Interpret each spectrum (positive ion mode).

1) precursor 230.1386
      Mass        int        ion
  171.1014        999 C9H15O3+ (C2H5NO lost)
  146.1174        586 C7H16NO2+ (C4H4O2 lost)
  128.1070        566 C7H14NO+
   86.0969        340  C5H12N+
   72.0451        210  C3H6NO+
  129.0910        207 C7H13O2+
  141.0909        135 C8H13O2+ (C3H7NO2 lost)
  130.0498        107 C5H8NO3+
  115.0391        107  C5H7O3+
   57.0707        105    C4H9+
  170.1171         89 C9H16NO2+ (C2H4O2 lost)
  172.0966         80 C8H14NO3+ (C3H6O lost)
  170.0811         64 C8H12NO3+ (C3H8O lost)
  113.0234         58  C5H5O3+
  121.0649         58   C8H9O+
   73.0290         49  C3H5O2+
   85.0653         46   C5H9O+
  190.1073         43 C8H16NO4+ (C3H4 lost)
  127.0388         40
   60.0452         39
  151.0753         38
  194.0815         36
  147.1210         36
  113.0596         34
  158.0811         33
   69.0706         32
  214.1068         30
  173.1646         30
  184.0965         28
  212.0916         27
  152.1068         26
   86.0603         24
  100.0394         21
  212.1283         21
  186.1121         21
Annotation: Likely formula C11H19NO4 ([M+H]+, ion C11H20NO4+). It comes off at 1.7 min.

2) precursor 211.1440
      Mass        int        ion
  211.1438        999 C11H19N2O2+ precursor
   86.0969        256  C5H12N+
  183.1490        166 C10H19N2O+ (CO lost)
   70.0658         89   C4H8N+
   72.0814         73  C4H10N+
  112.0759         66 C6H10NO+ (C5H9NO lost)
  170.0809         64
   98.0604         30  C5H8NO+
   84.0813         26  C5H10N+
  194.0807         25
  171.1120         20
   87.0447         19  C4H7O2+
  170.1174         19 C9H16NO2+ (C2H3N lost)
  138.1277         18 C9H16N+ (C2H3NO2 lost)
  168.0688         18
  155.1543         17 C9H19N2+ (C2O2 lost)
  184.1525         16
   87.1002         15
  114.0914         11 C6H12NO+ (C5H7NO lost)
   73.0290         10
  140.0340          9
  141.0905          9
  178.0475          9
  195.0907          9
  192.1001          9
   69.0705          9
  147.0798          8
  194.1170          8
  166.0857          8
   95.0857          8
  165.0910          8
  113.0597          8
  123.0804          8
  152.1068          8
  181.1338          7
  151.0750          7
Annotation: Likely formula C11H18N2O2 ([M+H]+, ion C11H19N2O2+). Likely class: Carboxylic acids and derivatives. It comes off at 1.7 min.
Structure candidates for C11H18N2O2 [M+H]+, most likely first: Cyclo(proline-leucine), CC(C)CC1NC(=O)C2CCCN2C1=O: 0.46; CC(C)C1CC(=O)N2CCCC2C(=O)N1: 0.04; something else: 0.50

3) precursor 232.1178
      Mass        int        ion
  129.0910        999 C7H13O2+
   86.0969        866  C5H12N+
  128.1071        751 C7H14NO+
  171.1014        690 C9H15O3+ (CH3NO2 lost)
  188.1279        542 C9H18NO3+ (CO2 lost)
  130.0499        453 C5H8NO3+
   72.0451        453  C3H6NO+
  172.0958        441
   57.0707        410    C4H9+
  113.0235        262  C5H5O3+
  146.1174        168 C7H16NO2+ (C3H2O3 lost)
  170.0809        168 C8H12NO3+ (C2H6O2 lost)
  104.0709        166 C4H10NO2+
  190.1074        136 C8H16NO4+ (C2H2O lost)
   73.0291        132  C3H5O2+
   85.0653        120   C5H9O+
  158.0810        117 C7H12NO3+ (C3H6O2 lost)
   69.0706        110    C5H9+
  188.0922        102 C8H14NO4+ (C2H4O lost)
  113.0601         98  C6H9O2+
  115.0393         93  C5H7O3+
  121.0649         91   C8H9O+
   60.0451         81  C2H6NO+
  170.1170         75 C9H16NO2+ (CH2O3 lost)
  214.1075         71 C10H16NO4+ (H2O lost)
  130.0944         71
  120.0656         70 C4H10NO3+
  138.0550         65 C7H8NO2+ (C3H10O3 lost)
   83.0862         62   C6H11+
   88.0398         50 C3H6NO2+
   98.0967         49  C6H12N+
  104.0344         43 C3H6NO3+
  151.0750         42 C9H11O2+ (CH7NO3 lost)
  232.1161         42 C10H18NO5+ precursor
   86.0242         40 C3H4NO2+
  174.9001         38
Annotation: Likely formula C10H17NO5 ([M+H]+, ion C10H18NO5+). Likely class: Carboxylic acids and derivatives. It comes off at 1.7 min.

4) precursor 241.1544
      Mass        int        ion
  241.1543        999 C12H21N2O3+ precursor
  196.1331        227 C11H18NO2+ (CH3NO lost)
  213.1595        131 C11H21N2O2+ (CO lost)
  198.1122        130 C10H16NO3+ (C2H5N lost)
  224.1279         60 C12H18NO3+ (NH3 lost)
  197.1646         47 C11H21N2O+ (CO2 lost)
   86.0606         47  C4H8NO+
  172.0965         40 C8H14NO3+ (C4H7N lost)
  197.1369         28
  184.0836         21
   84.9603         19
  225.1089         19
  138.1273         18  C9H16N+
  170.0814         17 C8H12NO3+ (C4H9N lost)
  214.1628         16
  199.1159         15
   70.0658         14   C4H8N+
  141.1021          9
  156.0263          9
  136.1121          8
  156.1016          8
  164.1065          8
  154.1224          8
   73.0290          8
  223.0947          7
  198.1677          7
  210.1127          7
  147.0804          7
  179.1066          7
  103.0394          6
  165.0902          6
  180.1385          6
  153.0910          6
  181.0862          6
  140.0945          5
   81.0703          5
Annotation: The ion is C12H21N2O3+. Likely class: Carboxylic acids and derivatives. It comes off at 1.8 min.

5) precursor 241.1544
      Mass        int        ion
  241.1543        999 C12H21N2O3+ precursor
  196.1331        225 C11H18NO2+ (CH3NO lost)
  198.1122        160 C10H16NO3+ (C2H5N lost)
  213.1593        146 C11H21N2O2+ (CO lost)
  224.1274         58
   86.0606         51  C4H8NO+
  197.1648         47 C11H21N2O+ (CO2 lost)
  197.1377         27
  172.0965         25 C8H14NO3+ (C4H7N lost)
  164.1073         24 C10H14NO+ (C2H7NO2 lost)
   84.9603         20
  138.1279         19  C9H16N+
  184.0840         18
  199.1148         16
  214.1624         14
  165.0904         12 C10H13O2+ (C2H8N2O lost)
  141.1022         10 C7H13N2O+
   73.0289         10  C3H5O2+
  182.1174         10 C10H16NO2+ (C2H5NO lost)
   60.9499          9
  225.1272          9
  147.0801          7
  168.0656          7
   70.0657          7
  180.1374          7
   86.0968          6
  136.1120          6
  153.0906          6
   82.0656          6
  154.1223          6
  156.1018          6
   84.0448          6
  119.0857          6
  180.1019          5
  182.0807          5
   99.0445          5
Annotation: The ion is C12H21N2O3+. Likely class: Carboxylic acids and derivatives. It comes off at 1.8 min.

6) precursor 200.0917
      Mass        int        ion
  158.0810        999 C7H12NO3+ (C2H2O lost)
   57.0707        465    C4H9+
   75.0447        245  C3H7O2+
   73.0291        225  C3H5O2+
  118.0500        202 C4H8NO3+ (C5H6O lost)
  102.0189        198 C3H4NO3+ (C6H10O lost)
  111.0807        171 C7H11O+ (C2H3NO3 lost)
  200.0915        171 C9H14NO4+ precursor
   85.0653        138   C5H9O+
   69.0706         84    C5H9+
   90.0191         77 C2H4NO3+
  159.0845         68
  182.0810         58 C9H12NO3+ (H2O lost)
   71.0498         51   C4H7O+
  128.1071         48 C7H14NO+ (C2O3 lost)
  198.1313         46
  128.9508         39
   93.0704         38
   83.0861         38
  100.0397         33
  153.1105         32
  102.0553         29
  140.0341         27
  115.0756         26
  128.0706         25
  126.0186         24
  118.0865         23
   85.0289         22
  140.0703         21
   99.0444         20
Annotation: The ion is C9H14NO4+. It comes off at 1.8 min.

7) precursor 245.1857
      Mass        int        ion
   86.0969        999  C5H12N+
  132.1019        299 C6H14NO2+
  100.0760        123
   72.0814        112  C4H10N+
   87.1002         48
  146.1175         39 C7H16NO2+ (C5H9NO lost)
   69.0706         31    C5H9+
  185.1648         28 C10H21N2O+ (C2H4O2 lost)
  128.1070         25
  172.0966         24
   99.0445         22
Annotation: C12H24N2O3, seen as [M+H]+. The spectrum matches H-Leu-Ile-OH, C(N)(CC(C)C)C(=O)NC(C(=O)O)C(C)CC (MSI level 2). No standard was run, so an isomer is possible. Belongs to Organic acids and derivatives / Carboxylic acids and derivatives. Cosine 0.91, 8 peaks. It comes off at 1.9 min.

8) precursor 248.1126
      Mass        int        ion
   73.0290        999  C3H5O2+
  156.1017        993 C8H14NO2+ (C2H4O4 lost)
  202.1071        668 C9H16NO4+ (CH2O2 lost)
  116.0343        477 C4H6NO3+
   69.0705        415    C5H9+
  158.0810        408 C7H12NO3+ (C3H6O3 lost)
  112.0759        248 C6H10NO+
   90.0190        220 C2H4NO3+
  184.0965        138 C9H14NO3+ (CH2O2 + H2O lost)
   86.0969        128  C5H12N+
  128.1070        113 C7H14NO+
  100.0759        105 C5H10NO+
  130.0862        101 C6H12NO2+
  134.0446        100 C4H8NO4+
  157.1053         81
  102.0188         74 C3H4NO3+
  203.1104         63
  230.1020         62 C10H16NO5+ (H2O lost)
   72.0814         59  C4H10N+
  113.0600         46  C6H9O2+
   87.1003         42
  146.1174         37
   74.0242         35
   74.0322         34
   72.0451         30
  147.1205         26
  177.1018         25
  159.0841         23
  117.0377         22
Annotation: Likely formula C10H17NO6 ([M+H]+, ion C10H18NO6+). Likely class: Carboxylic acids and derivatives. It comes off at 2.0 min.

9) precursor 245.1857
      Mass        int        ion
   72.0814        999  C4H10N+
   86.0969        839  C5H12N+
  146.1174        760 C7H16NO2+ (C5H9NO lost)
  128.1070        612 C7H14NO+
   72.0450        160  C3H6NO+
  132.1018        150 C6H14NO2+
  184.1329        131 C10H18NO2+ (C2H7NO lost)
  100.0760         81 C5H10NO+
  185.1644         57 C10H21N2O+ (C2H4O2 lost)
  147.1209         57
  166.1224         39
   69.0705         38
   87.1002         37
   73.0848         33
  245.1858         33 C12H25N2O3+ precursor
   55.0550         31
  129.1105         30
   99.0443         27
  170.0809         27
  113.0599         26
   70.0658         24
   60.0452         22
Annotation: Likely formula C12H24N2O3 ([M+H]+, ion C12H25N2O3+). Likely class: Carboxylic acids and derivatives. It comes off at 2.1 min.

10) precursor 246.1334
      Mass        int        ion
   72.0815        999  C4H10N+
   86.0969        875  C5H12N+
  146.1174        784 C7H16NO2+
  128.1070        716 C7H14NO+
  156.1018        324 C8H14NO2+ (C3H6O3 lost)
   73.0291        281  C3H5O2+
  202.1070        223 C9H16NO4+ (C2H4O lost)
   72.0451        183  C3H6NO+
   69.0706        150    C5H9+
  132.1019        138 C6H14NO2+
  116.0344        134 C4H6NO3+
  158.0809        116 C7H12NO3+ (C4H8O2 lost)
  100.0760         69 C5H10NO+
  147.1208         58
  112.0759         54 C6H10NO+
  129.1105         52
  185.1648         50
   87.1001         48
   90.0189         48 C2H4NO3+
   73.0848         48
  184.0965         40
  184.1331         36
   60.0452         28
  113.0595         27
   55.0549         27
  134.0447         25
  170.0808         25
  130.0863         23
  230.1021         22
Annotation: Likely formula C11H19NO5 ([M+H]+, ion C11H20NO5+). Likely class: Carboxylic acids and derivatives. It comes off at 2.1 min.

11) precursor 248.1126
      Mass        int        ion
  128.1070        999 C7H14NO+
  156.1017        716 C8H14NO2+ (C2H4O4 lost)
   73.0291        651  C3H5O2+
   86.0969        572  C5H12N+
  202.1070        448 C9H16NO4+ (CH2O2 lost)
  116.0343        379 C4H6NO3+
   72.0450        340  C3H6NO+
   69.0706        334    C5H9+
  158.0809        240 C7H12NO3+ (C3H6O3 lost)
  129.1105        201
  146.1174        181 C7H16NO2+
   72.0814        169  C4H10N+
   90.0190        144 C2H4NO3+
  112.0759        143 C6H10NO+
  147.1207        109
   87.1002        100
  113.0600         94  C6H9O2+
   73.0848         90
  184.0964         88 C9H14NO3+ (CH2O2 + H2O lost)
  134.0446         72 C4H8NO4+
  130.0863         70 C6H12NO2+
  102.0189         56 C3H4NO3+
   60.0452         56  C2H6NO+
  187.0867         46
  157.1050         46
  230.1022         43 C10H16NO5+ (H2O lost)
  203.1104         41
  100.0761         40 C5H10NO+
   74.0242         32
   70.0738         28
   60.9283         25
  160.0756         22
  159.0919         21
  214.1075         21
   85.0652         20
Annotation: Likely formula C10H17NO6 ([M+H]+, ion C10H18NO6+). Likely class: Carboxylic acids and derivatives. It comes off at 2.1 min.

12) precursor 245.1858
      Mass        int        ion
   72.0815        999  C4H10N+
  128.1070        836 C7H14NO+
  146.1174        783 C7H16NO2+ (C5H9NO lost)
   86.0969        668  C5H12N+
   72.0451        206  C3H6NO+
  184.1330        147 C10H18NO2+ (C2H7NO lost)
  132.1020         51 C6H14NO2+
   69.0706         50    C5H9+
  147.1210         45
   60.0452         43  C2H6NO+
  166.1228         42 C10H16NO+ (C2H9NO2 lost)
  129.1102         42
   73.0848         41
   73.0290         38
  185.1645         33
   87.1002         29
  202.1436         27
  100.0759         27
  245.1855         27 C12H25N2O3+ precursor
  226.1429         26
   55.0551         25
  214.1072         24
  167.1068         23
Annotation: Likely formula C12H24N2O3 ([M+H]+, ion C12H25N2O3+). It comes off at 2.1 min.

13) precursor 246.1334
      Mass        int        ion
   72.0815        999  C4H10N+
  128.1070        895 C7H14NO+
  146.1174        831 C7H16NO2+
   86.0969        748  C5H12N+
   72.0451        234  C3H6NO+
   73.0290         70  C3H5O2+
   69.0706         67    C5H9+
  156.1018         62 C8H14NO2+ (C3H6O3 lost)
  129.1105         60
  132.1020         57 C6H14NO2+
  147.1210         57
  202.1072         47 C9H16NO4+ (C2H4O lost)
  116.0346         42 C4H6NO3+
  185.1645         42
   73.0847         41
  184.1331         40
   55.0550         36
   60.0452         35
  158.0808         33
  113.0599         30
   87.1001         30
  214.1068         23
  100.0760         22
  170.0809         21
Annotation: Likely formula C11H19NO5 ([M+H]+, ion C11H20NO5+). Likely class: Carboxylic acids and derivatives. It comes off at 2.1 min.

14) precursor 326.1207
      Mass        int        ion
  222.0734        999 C9H13NNaO4+
  267.1699        403
  285.1805        336
  309.1805        205
  127.0365        112 C4H8NaO3+
  223.0765         99
  212.1280         74 C11H18NO3+
  326.1204         73 C13H21NNaO7+ precursor
  249.1595         50
   96.0810         48  C6H10N+
  268.1742         34
  172.0965         31
  114.0915         26
  286.1835         26
Annotation: The ion is C13H21NNaO7+. This ion alone may not settle the call. It comes off at 2.2 min.

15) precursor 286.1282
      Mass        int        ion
   73.0291        999  C3H5O2+
  154.0860        627 C8H12NO2+
  182.0810        597 C9H12NO3+
  158.0809        442 C7H12NO3+
  226.1072        392 C11H16NO4+ (C2H4O2 lost)
   87.0446        378  C4H7O2+
  170.0811        207 C8H12NO3+
   72.0815        176  C4H10N+
  200.0917        169 C9H14NO4+ (C4H6O2 lost)
  119.0492        128   C8H7O+
  140.0703         92 C7H10NO2+
   99.0443         82  C5H7O2+
  143.0338         78  C6H7O4+
  101.0236         76  C4H5O3+
  198.0759         70 C9H12NO4+ (C4H8O2 lost)
  128.0341         60 C5H6NO3+
  183.0848         54
   83.0498         51   C5H7O+
  244.1179         47 C11H18NO5+ (C2H2O lost)
  198.1127         45 C10H16NO3+ (C3H4O3 lost)
  227.1100         43
  159.0847         41
  155.0899         41
  126.0915         41 C7H12NO+
  136.0753         40 C8H10NO+
  127.0393         38
   71.0498         38
   69.0340         35
  181.0857         33
  113.0600         31
  137.0594         31
   55.0187         30
  129.0544         28
  109.0651         26
  155.1066         26
   74.0324         26
Annotation: The ion is C13H20NO6+. It comes off at 2.2 min.

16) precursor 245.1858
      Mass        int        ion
  128.1070        999 C7H14NO+
   72.0815        594  C4H10N+
   86.0969        571  C5H12N+
  146.1174        496 C7H16NO2+ (C5H9NO lost)
  184.1330        347 C10H18NO2+ (C2H7NO lost)
  226.1434        333
   72.0451        256  C3H6NO+
  166.1224        119 C10H16NO+ (C2H9NO2 lost)
  202.1436        113 C10H20NO3+ (C2H5N lost)
  167.1066         94 C10H15O2+ (C2H10N2O lost)
  208.1330         86
   60.0452         65  C2H6NO+
   69.0706         55    C5H9+
  114.0552         54 C5H8NO2+
   73.0290         54  C3H5O2+
  120.0810         54  C8H10N+
   70.0659         52   C4H8N+
  149.0960         48 C10H13O+ (C2H12N2O2 lost)
  129.1105         46
  227.1471         45
  185.1370         43
   86.0608         33
   99.0443         33
  147.1211         29
  139.1116         26
   73.0848         25
   87.1002         25
  214.1071         23
  185.1639         23
  132.1019         22
   87.0444         21
  204.1229         20
Annotation: Likely formula C12H24N2O3 ([M+H]+, ion C12H25N2O3+). It comes off at 2.2 min.

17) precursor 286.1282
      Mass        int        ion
   73.0291        999  C3H5O2+
  154.0860        545 C8H12NO2+
  182.0810        501 C9H12NO3+
   87.0446        452  C4H7O2+
  158.0811        437 C7H12NO3+
  128.0706        359 C6H10NO2+
  226.1069        343 C11H16NO4+ (C2H4O2 lost)
  119.0493        249   C8H7O+
  170.0813        220 C8H12NO3+
  209.1287        212
  100.0759        192 C5H10NO+
   72.0815        187  C4H10N+
  227.1388        184
  200.0919        165 C9H14NO4+ (C4H6O2 lost)
   99.0444        116  C5H7O2+
  172.0969        107 C8H14NO3+
  113.0600        100  C6H9O2+
   86.0971         94  C5H12N+
   83.0497         92   C5H7O+
   69.0340         89   C4H5O+
  269.1490         86
  198.0760         86 C9H12NO4+ (C4H8O2 lost)
  181.0854         78 C10H13O3+
  244.1172         71
  128.0341         68 C5H6NO3+
   85.0290         63  C4H5O2+
  141.0907         62 C8H13O2+
  143.0334         61  C6H7O4+
  240.1228         61 C12H18NO4+ (CH2O2 lost)
   71.0497         60   C4H7O+
  184.0967         55 C9H14NO3+
  121.0651         53   C8H9O+
  182.1177         50 C10H16NO2+
  111.0443         50  C6H7O2+
  101.0238         50  C4H5O3+
  136.0755         50 C8H10NO+
Annotation: The ion is C13H20NO6+. It comes off at 2.2 min.

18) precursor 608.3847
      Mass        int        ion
   89.0602        999  C4H9O2+
  133.0859        500 C6H13O3+
   87.0445        109  C4H7O2+
  177.1122         74 C8H17O4+
   90.0633         32
  134.0891         27
  131.0702         27
   73.0653         24   C4H9O+
Annotation: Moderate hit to HO-PEG13-OH, OCCOCCOCCOCCOCCOCCOCCOCCOCCOCCOCCOCCOCCO; C26H54O14 as [M+NH4]+. The formula is firmer than the structure. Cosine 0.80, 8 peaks. It comes off at 2.2 min.

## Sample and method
The study covers: Alternaria sp. CIGOM4, Penicillium echinulatum CONTIG4, Biatriospora sp. CIGOM2, Penicillium sp. CIGOM10
MS platform: Q Exactive Plus
Extract: methanol-chloroform 1:1, defatted with hexane
Material: fungal solid rice culture extract
Dataset: SELECTED DEEP SEA SEDIMENT FUNGI CIGOM 20211012
Repository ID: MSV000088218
